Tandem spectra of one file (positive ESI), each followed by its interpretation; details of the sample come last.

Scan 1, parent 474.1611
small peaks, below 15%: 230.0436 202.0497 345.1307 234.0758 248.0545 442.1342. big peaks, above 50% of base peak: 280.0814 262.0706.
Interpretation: The ion is best explained as C20H28NO12+. Retention time: 2.1 min.
Annotated peaks: 442.1342 C19H24NO11+ loss of CH4O; 280.0814 C13H14NO6+; 262.0706 C13H12NO5+; 248.0545 C12H10NO5+; 234.0758 C12H12NO4+; 230.0436 C12H8NO4+; 202.0497 C11H8NO3+

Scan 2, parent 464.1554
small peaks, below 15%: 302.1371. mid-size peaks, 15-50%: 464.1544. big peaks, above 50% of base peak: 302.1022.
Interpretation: Best ion formula, uncertain: C22H26NO10+. Estimated probability 0.71. Retention time: 3.5 min.
Annotated peaks: 464.1544 precursor; 302.1371 C14H22O7+•; 302.1022 C16H16NO5+

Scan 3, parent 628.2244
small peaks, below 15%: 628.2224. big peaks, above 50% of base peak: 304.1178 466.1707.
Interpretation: Likely formula C28H37NO15 ([M+H]+, ion C28H38NO15+). Estimated probability 0.93. Retention time: 3.6 min.
Annotated peaks: 628.2224 precursor; 466.1707 C22H28NO10+; 304.1178 C16H18NO5+

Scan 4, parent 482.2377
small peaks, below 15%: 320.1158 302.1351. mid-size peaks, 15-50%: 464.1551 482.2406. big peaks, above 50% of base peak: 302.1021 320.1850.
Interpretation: Unassigned. Retention time: 3.6 min.

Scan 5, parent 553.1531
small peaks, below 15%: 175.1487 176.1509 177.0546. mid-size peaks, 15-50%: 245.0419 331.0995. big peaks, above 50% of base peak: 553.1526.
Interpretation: Likely formula C23H30O14 ([M+Na]+, ion C23H30NaO14+). Estimated probability 0.99. Retention time: 3.7 min.
Annotated peaks: 553.1526 precursor; 331.0995 C12H20NaO9+; 245.0419 C11H10NaO5+; 177.0546 C10H9O3+; 175.1487 C13H19+
Chance of each structure for C23H30O14 [M+Na]+: COc1cc2ccc(=O)oc2c(OC2OC(COC3OC(C)C(O)C(O)C3O)C(O)C(O)C2O)c1OC: 0.13; 2-methylchromone glycoside 1, COc1c(OC2OC(COC3OC(C)C(O)C(O)C3O)C(O)C(O)C2O)cc2oc(C)cc(=O)c2c1O: 0.05; COc1cc2ccc(=O)oc2c(OC)c1OC1OC(COC2OC(C)C(O)C(O)C2O)C(O)C(O)C1O (in silico): 0.03; none of these: 0.79

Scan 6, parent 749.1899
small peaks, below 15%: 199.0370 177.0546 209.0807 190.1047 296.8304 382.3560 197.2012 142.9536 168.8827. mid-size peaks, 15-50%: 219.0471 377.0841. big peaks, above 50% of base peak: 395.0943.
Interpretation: Likely formula C32H38O19 ([M+Na]+, ion C32H38NaO19+). Estimated probability 0.95. Retention time: 3.7 min.
Annotated peaks: 395.0943 C16H20NaO10+; 377.0841 C16H18NaO9+; 219.0471 C6H12NaO7+; 209.0807 C11H13O4+; 199.0370 C10H8NaO3+; 177.0546 C10H9O3+

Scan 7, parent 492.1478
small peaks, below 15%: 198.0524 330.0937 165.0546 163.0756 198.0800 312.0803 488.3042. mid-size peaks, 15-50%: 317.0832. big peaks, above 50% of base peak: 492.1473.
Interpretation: Composition C21H27NNaO11+; not identified further. This ion alone may not settle the call. Estimated probability 0.91. Retention time: 3.8 min.
Annotated peaks: 492.1473 precursor; 330.0937 C15H17NNaO6+; 317.0832 C11H18NaO9+; 198.0524 C10H9NNaO2+; 165.0546 C9H9O3+; 163.0756 C10H11O2+

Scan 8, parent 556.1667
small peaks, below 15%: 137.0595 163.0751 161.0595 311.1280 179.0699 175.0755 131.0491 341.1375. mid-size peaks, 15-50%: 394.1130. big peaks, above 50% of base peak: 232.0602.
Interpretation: Level 4: C24H30NO14+. Retention time: 3.9 min.
Annotated peaks: 394.1130 C18H20NO9+; 341.1375 C20H21O5+; 311.1280 C19H19O4+; 232.0602 C12H10NO4+; 179.0699 C10H11O3+; 175.0755 C11H11O2+; 163.0751 C10H11O2+; 161.0595 C10H9O2+; 137.0595 C8H9O2+; 131.0491 C9H7O+

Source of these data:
Organism: Ptelea trifoliata
Mass spectrometer: Orbitrap Fusion
Study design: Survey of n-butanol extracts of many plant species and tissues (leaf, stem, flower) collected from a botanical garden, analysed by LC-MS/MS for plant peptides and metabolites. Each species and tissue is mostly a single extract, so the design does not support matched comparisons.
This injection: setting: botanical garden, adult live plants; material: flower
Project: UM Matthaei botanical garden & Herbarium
